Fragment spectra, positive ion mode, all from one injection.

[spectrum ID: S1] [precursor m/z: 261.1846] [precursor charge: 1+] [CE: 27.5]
261.1849; 100 = C17H25O2+ precursor
145.1010; 48 = C11H13+
105.0701; 47 = C8H9+
95.0859; 42 = C7H11+
159.1167; 39 = C12H15+
107.0858; 39 = C8H11+
133.1011; 38 = C10H13+
93.0704; 37 = C7H9+
119.0857; 35 = C9H11+
147.1166; 35 = C11H15+
81.0704; 33 = C6H9+
201.1636; 33 = C15H21+ (C2H4O2 lost)
205.1221; 32 = C13H17O2+ (C4H8 lost)
79.0548; 25 = C6H7+
131.0855; 22 = C10H11+
67.0550; 22 = C5H7+
91.0546; 22 = C7H7+
121.1013; 21 = C9H13+
-> The ion is C17H25O2+.

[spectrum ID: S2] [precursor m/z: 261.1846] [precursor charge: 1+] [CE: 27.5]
261.1848; 100 = C17H25O2+ precursor
93.0703; 67 = C7H9+
107.0858; 59 = C8H11+
105.0702; 56 = C8H9+
145.1010; 54 = C11H13+
81.0704; 51 = C6H9+
95.0860; 51 = C7H11+
79.0549; 47 = C6H7+
147.1167; 44 = C11H15+
133.1011; 44 = C10H13+
159.1167; 42 = C12H15+
121.1013; 38 = C9H13+
67.0550; 37 = C5H7+
119.0857; 36 = C9H11+
91.0547; 31 = C7H7+
131.0854; 30 = C10H11+
201.1637; 29 = C15H21+ (C2H4O2 lost)
205.1221; 29 = C13H17O2+ (C4H8 lost)
-> The ion is C17H25O2+.

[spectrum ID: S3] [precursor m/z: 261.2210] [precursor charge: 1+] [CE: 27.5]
261.2209; 100 = C18H29O+ precursor
93.0703; 80 = C7H9+
79.0548; 60 = C6H7+
107.0858; 56 = C8H11+
81.0704; 53 = C6H9+
67.0549; 48 = C5H7+
121.1012; 44 = C9H13+
95.0859; 40 = C7H11+
135.1167; 35 = C10H15+
243.2104; 31 = C18H27+ (H2O lost)
91.0546; 30 = C7H7+
149.1323; 28 = C11H17+
105.0702; 22 = C8H9+
163.1479; 19 = C12H19+ (C6H10O lost)
109.1014; 17 = C8H13+
119.0856; 17 = C9H11+
131.0855; 17 = C10H11+
145.1010; 17 = C11H13+
-> The ion is C18H29O+.

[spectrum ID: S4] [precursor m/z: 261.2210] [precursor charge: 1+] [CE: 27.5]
261.2211; 100 = C18H29O+ precursor
93.0703; 79 = C7H9+
79.0548; 61 = C6H7+
107.0858; 51 = C8H11+
81.0705; 46 = C6H9+
67.0549; 44 = C5H7+
121.1013; 44 = C9H13+
135.1167; 36 = C10H15+
95.0859; 35 = C7H11+
243.2105; 31 = C18H27+ (H2O lost)
91.0547; 29 = C7H7+
149.1324; 27 = C11H17+
163.1480; 19 = C12H19+ (C6H10O lost)
105.0701; 19 = C8H9+
119.0857; 17 = C9H11+
145.1011; 16 = C11H13+
131.0855; 15 = C10H11+
109.1014; 15 = C8H13+
-> The ion is C18H29O+.

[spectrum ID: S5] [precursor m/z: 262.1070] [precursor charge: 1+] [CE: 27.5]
147.0440; 100 = C9H7O2+
119.0493; 27 = C8H7O+
262.1072; 23 = C14H16NO4+ precursor
91.0547; 8 = C7H7+
216.1017; 1
148.0473; 1
-> The ion is C14H16NO4+.

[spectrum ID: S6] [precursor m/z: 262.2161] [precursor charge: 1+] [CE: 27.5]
262.2163; 100 = C17H28NO+ precursor
244.2057; 24 = C17H26N+ (H2O lost)
107.0858; 5 = C8H11+
187.1480; 5 = C14H19+ (C3H9NO lost)
58.0659; 4 = C3H8N+
203.1795; 3 = C15H23+ (C2H5NO lost)
145.1008; 3 = C11H13+
105.0703; 3 = C8H9+
93.0701; 3 = C7H9+
95.0858; 3 = C7H11+
96.0812; 3 = C6H10N+
178.1594; 3 = C12H20N+ (C5H8O lost)
245.1891; 3 = C17H25O+ (NH3 lost)
147.1174; 2 = C11H15+
149.1319; 2 = C11H17+
119.0858; 2 = C9H11+
121.1011; 2 = C9H13+
85.0652; 2 = C5H9O+
-> The ion is C17H28NO+.

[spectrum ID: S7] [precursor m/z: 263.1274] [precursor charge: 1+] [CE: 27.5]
135.0804; 100 = C9H11O+
245.1172; 57 = C15H17O3+ (H2O lost)
203.1065; 38 = C13H15O2+ (C2H4O2 lost)
187.1117; 32 = C13H15O+ (C2H4O3 lost)
215.1065; 24 = C14H15O2+ (CH4O2 lost)
217.1221; 20 = C14H17O2+ (CH2O2 lost)
199.1119; 18 = C14H15O+ (CH2O2 + H2O lost)
233.1172; 17 = C14H17O3+ (CH2O lost)
263.1277; 16 = C15H19O4+ precursor
227.1064; 15 = C15H15O2+ (2 H2O lost)
107.0859; 15 = C8H11+
105.0702; 11 = C8H9+
119.0858; 10 = C9H11+
157.1010; 10 = C12H13+
97.0651; 10 = C6H9O+
143.0853; 10 = C11H11+
69.0342; 9 = C4H5O+
156.0930; 9
-> The ion is C15H19O4+.

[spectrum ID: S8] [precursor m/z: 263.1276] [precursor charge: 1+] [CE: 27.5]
263.1277; 100 = C15H19O4+ precursor
245.1172; 87 = C15H17O3+ (H2O lost)
113.0236; 39 = C5H5O3+
217.1221; 35 = C14H17O2+ (CH2O2 lost)
227.1065; 35 = C15H15O2+ (2 H2O lost)
199.1117; 34 = C14H15O+ (CH2O2 + H2O lost)
203.1067; 29 = C13H15O2+ (C2H4O2 lost)
135.0803; 26 = C9H11O+
161.0598; 26 = C10H9O2+
175.1116; 22 = C12H15O+ (C3H4O3 lost)
107.0858; 22 = C8H11+
83.0498; 20 = C5H7O+
151.1118; 20 = C10H15O+
156.0932; 19 = C12H12+•
105.0701; 17 = C8H9+
85.0290; 17 = C4H5O2+
81.0703; 16 = C6H9+
175.0756; 15 = C11H11O2+ (C4H8O2 lost)
-> Likely formula C15H18O4 ([M+H]+, ion C15H19O4+). Likely class: Prenol lipids.

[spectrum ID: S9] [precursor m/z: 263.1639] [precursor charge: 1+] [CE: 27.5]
83.0861; 100 = C6H11+
109.0651; 90 = C7H9O+
55.0551; 50 = C4H7+
107.0858; 45 = C8H11+
81.0705; 38 = C6H9+
139.1116; 25 = C9H15O+
137.0595; 23 = C8H9O2+
93.0703; 22 = C7H9+
91.0547; 20 = C7H7+
221.1538; 19 = C14H21O2+ (C2H2O lost)
111.0806; 18 = C7H11O+
205.1220; 14 = C13H17O2+ (C3H6O lost)
105.0700; 14 = C8H9+
95.0859; 14 = C7H11+
159.1171; 14 = C12H15+
181.1225; 13 = C11H17O2+ (C5H6O lost)
79.0548; 13 = C6H7+
123.0803; 13 = C8H11O+
-> The ion is C16H23O3+.

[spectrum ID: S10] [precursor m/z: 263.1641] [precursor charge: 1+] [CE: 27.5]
263.1640; 100 = C16H23O3+ precursor
119.0857; 13 = C9H11+
147.0803; 12 = C10H11O+
161.0961; 12 = C11H13O+
133.1013; 10 = C10H13+
105.0702; 10 = C8H9+
135.0804; 8 = C9H11O+
207.1016; 8 = C12H15O3+ (C4H8 lost)
189.0909; 8 = C12H13O2+ (C4H10O lost)
81.0705; 7 = C6H9+
107.0858; 6 = C8H11+
91.0547; 6 = C7H7+
83.0499; 6 = C5H7O+
245.1534; 6 = C16H21O2+ (H2O lost)
159.1170; 5 = C12H15+
95.0496; 5 = C6H7O+
203.1432; 5 = C14H19O+ (C2H4O2 lost)
143.0853; 5 = C11H11+
-> The ion is C16H23O3+.

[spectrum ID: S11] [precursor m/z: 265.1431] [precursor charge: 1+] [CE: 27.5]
119.0857; 100 = C9H11+
135.0803; 83 = C9H11O+
105.0701; 79 = C8H9+
175.0753; 77 = C11H11O2+ (C4H10O2 lost)
91.0547; 56 = C7H7+
265.1428; 50 = C15H21O4+ precursor
121.0648; 50 = C8H9O+
93.0703; 49 = C7H9+
95.0496; 45 = C6H7O+
203.1065; 45
247.1329; 45 = C15H19O3+ (H2O lost)
187.1116; 45 = C13H15O+ (C2H6O3 lost)
131.0855; 43 = C10H11+
147.0803; 43 = C10H11O+
159.0801; 42 = C11H11O+
161.0963; 41 = C11H13O+
159.1167; 41 = C12H15+
201.1276; 38 = C14H17O+ (CH2O2 + H2O lost)
-> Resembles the [M+H]+ spectrum of Glechomafuran (Cc1coc2c1CC1OC1(C)CCC1OC1(C)C2, m/z 249.1485); the precursor differs by +O. That gives C15H20O4 ([M+H]+). The scaffold is a hypothesis.

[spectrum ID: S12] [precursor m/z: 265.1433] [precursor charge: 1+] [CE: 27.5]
119.0858; 100 = C9H11+
135.0804; 85 = C9H11O+
105.0703; 79 = C8H9+
175.0753; 78 = C11H11O2+ (C4H10O2 lost)
91.0547; 58 = C7H7+
265.1431; 57 = C15H21O4+ precursor
121.0650; 54 = C8H9O+
247.1334; 52 = C15H19O3+ (H2O lost)
203.1063; 50 = C13H15O2+ (C2H6O2 lost)
95.0496; 46 = C6H7O+
69.0343; 46 = C4H5O+
147.0803; 42 = C10H11O+
93.0704; 42 = C7H9+
159.0802; 41 = C11H11O+
187.1116; 41 = C13H15O+ (C2H6O3 lost)
201.1275; 40 = C14H17O+ (CH2O2 + H2O lost)
131.0856; 40 = C10H11+
161.0964; 39 = C11H13O+
-> The ion is C15H21O4+.

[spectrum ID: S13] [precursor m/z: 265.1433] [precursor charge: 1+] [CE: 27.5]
119.0857; 100 = C9H11+
135.0804; 85 = C9H11O+
105.0702; 79 = C8H9+
175.0752; 70 = C11H11O2+ (C4H10O2 lost)
91.0548; 54 = C7H7+
265.1432; 53 = C15H21O4+ precursor
147.0803; 51 = C10H11O+
159.1168; 50 = C12H15+
131.0855; 49 = C10H11+
95.0496; 48 = C6H7O+
175.1115; 47 = C12H15O+ (C3H6O3 lost)
159.0804; 47 = C11H11O+
247.1330; 46 = C15H19O3+ (H2O lost)
203.1066; 46 = C13H15O2+ (C2H6O2 lost)
109.0652; 44 = C7H9O+
121.0648; 44 = C8H9O+
161.0964; 44 = C11H13O+
187.1120; 39 = C13H15O+ (C2H6O3 lost)
-> The ion is C15H21O4+.

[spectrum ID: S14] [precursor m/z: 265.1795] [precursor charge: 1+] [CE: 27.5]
71.0499; 100 = C4H7O+
99.0444; 53 = C5H7O2+
265.1795; 42 = C16H25O3+ precursor
205.1586; 24 = C14H21O+ (C2H4O2 lost)
107.0858; 8 = C8H11+
81.0705; 8 = C6H9+
93.0704; 7 = C7H9+
95.0859; 7 = C7H11+
69.0706; 6 = C5H9+
67.0550; 6 = C5H7+
135.0804; 6 = C9H11O+
149.0962; 6 = C10H13O+
117.0551; 5 = C5H9O3+
121.1013; 5 = C9H13+
109.1014; 5 = C8H13+
79.0549; 4 = C6H7+
109.0652; 4 = C7H9O+
105.0699; 4 = C8H9+
-> The ion is C16H25O3+.

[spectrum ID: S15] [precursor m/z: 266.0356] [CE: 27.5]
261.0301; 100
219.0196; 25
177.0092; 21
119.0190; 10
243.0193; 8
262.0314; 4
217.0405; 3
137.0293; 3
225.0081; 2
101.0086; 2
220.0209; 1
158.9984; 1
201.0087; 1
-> Unknown.

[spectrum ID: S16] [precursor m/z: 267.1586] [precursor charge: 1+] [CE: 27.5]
81.0341; 100 = C5H5O+
267.1588; 47 = C15H23O4+ precursor
95.0496; 23 = C6H7O+
193.1223; 20 = C12H17O2+ (C3H6O2 lost)
57.0343; 20 = C3H5O+
91.0547; 15 = C7H7+
83.0860; 14 = C6H11+
119.0857; 14 = C9H11+
79.0547; 13 = C6H7+
67.0550; 12 = C5H7+
81.0704; 12 = C6H9+
105.0702; 11 = C8H9+
157.1011; 10 = C12H13+
147.1169; 9 = C11H15+
175.1115; 9 = C12H15O+ (C3H8O3 lost)
93.0703; 8 = C7H9+
129.0699; 7 = C10H9+
111.0807; 6 = C7H11O+
-> The ion is C15H23O4+.

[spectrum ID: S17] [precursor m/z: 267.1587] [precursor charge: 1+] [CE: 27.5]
81.0341; 100 = C5H5O+
267.1589; 37 = C15H23O4+ precursor
95.0496; 21 = C6H7O+
91.0547; 18 = C7H7+
57.0343; 17 = C3H5O+
193.1222; 16 = C12H17O2+ (C3H6O2 lost)
83.0861; 14 = C6H11+
105.0702; 14 = C8H9+
79.0548; 13 = C6H7+
81.0705; 12 = C6H9+
67.0550; 12 = C5H7+
119.0857; 11 = C9H11+
157.1010; 8 = C12H13+
129.0698; 8 = C10H9+
93.0704; 8 = C7H9+
55.0551; 7 = C4H7+
131.0855; 7 = C10H11+
147.1165; 7 = C11H15+
-> The ion is C15H23O4+.

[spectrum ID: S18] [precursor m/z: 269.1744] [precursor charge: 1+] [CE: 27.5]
81.0705; 100 = C6H9+
93.0703; 82 = C7H9+
67.0550; 81 = C5H7+
79.0549; 53 = C6H7+
149.1325; 50 = C11H17+
57.0343; 42 = C3H5O+
107.0859; 40 = C8H11+
69.0706; 38 = C5H9+
95.0859; 33 = C7H11+
269.1726; 30 = C15H25O4+ precursor
121.1013; 27 = C9H13+
91.0546; 25 = C7H7+
97.0653; 22 = C6H9O+
159.1165; 22 = C12H15+
55.0550; 21 = C4H7+
83.0861; 19 = C6H11+
131.0855; 16 = C10H11+
133.1013; 14 = C10H13+
-> The ion is C15H25O4+.

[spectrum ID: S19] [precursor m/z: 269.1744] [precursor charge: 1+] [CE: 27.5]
81.0704; 100 = C6H9+
93.0703; 78 = C7H9+
67.0549; 75 = C5H7+
149.1325; 51 = C11H17+
79.0548; 42 = C6H7+
269.1744; 35 = C15H25O4+ precursor
107.0858; 34 = C8H11+
57.0343; 32 = C3H5O+
69.0706; 29 = C5H9+
95.0860; 26 = C7H11+
159.1167; 26 = C12H15+
121.1012; 22 = C9H13+
91.0548; 21 = C7H7+
83.0860; 21 = C6H11+
55.0550; 19 = C4H7+
195.1379; 14 = C12H19O2+ (C3H6O2 lost)
135.1167; 12 = C10H15+
97.0654; 11 = C6H9O+
-> The ion is C15H25O4+.

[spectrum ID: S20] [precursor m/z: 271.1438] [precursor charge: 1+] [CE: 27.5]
271.1439; 100 = C16H19N2O2+ precursor
256.1205; 64 = C15H16N2O2+•
255.1128; 55 = C15H15N2O2+ (CH4 lost)
227.1176; 28 = C14H15N2O+ (C2H4O lost)
228.1255; 19 = C14H16N2O+•
243.1489; 15 = C15H19N2O+ (CO lost)
183.1039; 10 = C13H13N+•
226.1230; 10 = C15H16NO+ (CH3NO lost)
198.1279; 8 = C14H16N+ (C2H3NO2 lost)
168.0807; 7 = C12H10N+
213.1020; 7 = C13H13N2O+ (C3H6O lost)
212.0939; 3
182.0968; 3 = C13H12N+ (C3H7NO2 lost)
169.0879; 3
241.0972; 2
67.0548; 2
240.0891; 2
199.0872; 2
-> Likely formula C16H18N2O2 ([M+H]+, ion C16H19N2O2+).

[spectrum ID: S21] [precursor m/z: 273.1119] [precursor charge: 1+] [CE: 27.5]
181.0647; 100 = C13H9O+ (C3H8O3 lost)
153.0697; 87 = C12H9+
241.0855; 62 = C15H13O3+ (CH4O lost)
213.0909; 61 = C14H13O2+ (C2H4O2 lost)
149.0596; 50 = C9H9O2+
123.0441; 35 = C7H7O2+
273.1117; 35 = C16H17O4+ precursor
151.0753; 31 = C9H11O2+
121.0650; 25 = C8H9O+
152.0620; 22 = C12H8+•
209.0595; 18 = C14H9O2+ (C2H8O2 lost)
195.0803; 18 = C14H11O+ (C2H6O3 lost)
198.0674; 17 = C13H10O2+•
111.0444; 12 = C6H7O2+
137.0597; 11 = C8H9O2+
170.0722; 10 = C12H10O+•
91.0546; 10 = C7H7+
99.0079; 10 = C4H3O3+
-> Likely formula C16H16O4 ([M+H]+, ion C16H17O4+). Likely class: Stilbenes.
Candidates for C16H16O4 [M+H]+, with the chance of each: 3,3'-dimethoxystilbene-4,4'-diol, COc1cc(C=Cc2ccc(O)c(OC)c2)ccc1O: 0.09; COc1ccc(C=Cc2ccc(OC)c(O)c2)cc1O: 0.07; none of these: 0.84

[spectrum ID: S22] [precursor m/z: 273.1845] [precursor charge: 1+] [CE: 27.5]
273.1850; 100 = C18H25O2+ precursor
159.1167; 77 = C12H15+
133.1012; 71 = C10H13+
174.1402; 60 = C13H18+•
145.1010; 56 = C11H13+
173.1324; 54 = C13H17+
119.0857; 53 = C9H11+
105.0702; 48 = C8H9+
95.0859; 35 = C7H11+
199.1480; 35 = C15H19+ (C3H6O2 lost)
143.0854; 33 = C11H11+
171.1165; 32 = C13H15+
131.0855; 29 = C10H11+
107.0859; 27 = C8H11+
227.1792; 25 = C17H23+ (CH2O2 lost)
93.0703; 24 = C7H9+
135.1168; 24 = C10H15+
83.0497; 22 = C5H7O+
-> The ion is C18H25O2+.

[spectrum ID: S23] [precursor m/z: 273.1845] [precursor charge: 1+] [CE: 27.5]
273.1852; 100 = C18H25O2+ precursor
133.1010; 79 = C10H13+
159.1167; 66 = C12H15+
105.0701; 46 = C8H9+
145.1009; 46 = C11H13+
119.0857; 45 = C9H11+
173.1324; 43 = C13H17+
174.1402; 40 = C13H18+•
143.0854; 34 = C11H11+
227.1783; 32
81.0704; 32 = C6H9+
107.0859; 31 = C8H11+
199.1482; 31 = C15H19+ (C3H6O2 lost)
171.1171; 31 = C13H15+
95.0859; 30 = C7H11+
93.0703; 29 = C7H9+
255.1750; 23 = C18H23O+ (H2O lost)
131.0855; 23 = C10H11+
-> The ion is C18H25O2+.

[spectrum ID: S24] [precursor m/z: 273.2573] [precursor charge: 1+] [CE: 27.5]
273.2574; 100 = C20H33+ precursor
95.0860; 87 = C7H11+
81.0705; 86 = C6H9+
107.0858; 70 = C8H11+
109.1014; 66 = C8H13+
149.1325; 57 = C11H17+
69.0706; 56 = C5H9+
121.1013; 55 = C9H13+
93.0704; 48 = C7H9+
123.1169; 48 = C9H15+
217.1949; 36 = C16H25+ (C4H8 lost)
135.1167; 36 = C10H15+
105.0702; 33 = C8H9+
67.0549; 33 = C5H7+
119.0856; 33 = C9H11+
163.1481; 30 = C12H19+
161.1324; 30 = C12H17+
189.1637; 24 = C14H21+ (C6H12 lost)
-> The ion is C20H33+.

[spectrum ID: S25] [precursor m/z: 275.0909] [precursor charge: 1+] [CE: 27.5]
107.0494; 100 = C7H7O+ hydroxybenzyl
169.0493; 11 = C8H9O4+
275.0914; 1 = C15H15O5+ precursor
151.0389; 1
127.0390; 1
95.0495; 1
108.0526; 1
-> C15H14O5, seen as [M+H]+; assigned to phloretin, O=C(CCc1ccc(O)cc1)c1c(O)cc(O)cc1O. Likely class: Linear 1,3-diarylpropanoids.
Candidates for C15H14O5 [M+H]+, with the chance of each: phloretin, O=C(CCc1ccc(O)cc1)c1c(O)cc(O)cc1O: 0.93; none of these: 0.07

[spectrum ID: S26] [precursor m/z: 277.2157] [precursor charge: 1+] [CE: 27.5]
93.0703; 100 = C7H9+
79.0548; 72 = C6H7+
277.2163; 58 = C18H29O2+ precursor
135.1168; 57 = C10H15+
107.0858; 48 = C8H11+
121.1013; 42 = C9H13+
81.0705; 35 = C6H9+
67.0550; 30 = C5H7+
91.0547; 29 = C7H7+
95.0860; 26 = C7H11+
149.1324; 22 = C11H17+
55.0551; 18 = C4H7+
105.0702; 15 = C8H9+
69.0706; 15 = C5H9+
133.1013; 13 = C10H13+
119.0858; 13 = C9H11+
109.1014; 12 = C8H13+
235.1690; 7 = C15H23O2+ (C3H6 lost)
-> The ion is C18H29O2+. Likely class: Fatty Acyls.

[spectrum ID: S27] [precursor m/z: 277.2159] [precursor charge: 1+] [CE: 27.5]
93.0703; 100 = C7H9+
79.0549; 78 = C6H7+
277.2160; 63 = C18H29O2+ precursor
107.0859; 51 = C8H11+
121.1013; 51 = C9H13+
135.1168; 49 = C10H15+
81.0705; 35 = C6H9+
67.0550; 31 = C5H7+
91.0547; 28 = C7H7+
95.0860; 25 = C7H11+
149.1325; 22 = C11H17+
55.0551; 18 = C4H7+
69.0706; 16 = C5H9+
105.0702; 14 = C8H9+
133.1012; 12 = C10H13+
109.1014; 10 = C8H13+
147.1169; 9 = C11H15+
119.0857; 9 = C9H11+
-> The ion is C18H29O2+.

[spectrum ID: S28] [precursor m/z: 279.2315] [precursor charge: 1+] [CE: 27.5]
67.0550; 100 = C5H7+
81.0705; 95 = C6H9+
95.0860; 65 = C7H11+
109.1014; 36 = C8H13+
279.2315; 24 = C18H31O2+ precursor
123.1168; 21 = C9H15+
149.0233; 16
79.0548; 12 = C6H7+
55.0551; 10 = C4H7+
137.1323; 9 = C10H17+
93.0703; 8 = C7H9+
69.0707; 7 = C5H9+
107.0856; 7 = C8H11+
83.0861; 5 = C6H11+
135.1167; 4 = C10H15+
70.0454; 4
65.0392; 4
57.0705; 4
-> The ion is C18H31O2+.

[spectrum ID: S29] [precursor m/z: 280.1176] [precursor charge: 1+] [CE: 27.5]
147.0439; 100 = C9H7O2+
119.0493; 26 = C8H7O+
91.0547; 10 = C7H7+
262.1072; 7 = C14H16NO4+ (H2O lost)
98.0606; 3
116.0708; 3
134.0811; 2
150.0266; 2
149.0234; 2
148.0472; 1
-> The ion is C14H18NO5+. Likely class: Cinnamic acids and derivatives.

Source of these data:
Species named by the depositors: Kadsura longipedunculata
Acquired on: Q Exactive
Data set: Reference metabolome of Kadsura longipedunculata, several tissues, redundant spectra removed
